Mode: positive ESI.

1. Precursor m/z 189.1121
mass=83.0846, height=5 <C6H11+>
mass=97.0980, height=7
mass=107.0853, height=7 <C8H11+ (CH6O4 lost)>
mass=125.0935, height=37
mass=143.1089, height=10
mass=171.1002, height=54 <C9H15O3+ (H2O lost)>
mass=172.1029, height=13
mass=179.0378, height=6
mass=187.0653, height=7
mass=189.1121, height=100 <precursor>
Best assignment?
C9H16O4, seen as [M+H]+. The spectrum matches Azelaic acid, O=C(O)CCCCCCCC(=O)O (MSI level 2). Elutes at 2.8 min.

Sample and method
Source: Homo sapiens
Instrument: maXis
Study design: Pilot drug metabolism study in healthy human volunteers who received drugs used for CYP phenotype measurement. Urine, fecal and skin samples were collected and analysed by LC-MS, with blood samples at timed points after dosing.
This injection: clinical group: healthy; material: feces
Data set: DrugMetabolism
Repository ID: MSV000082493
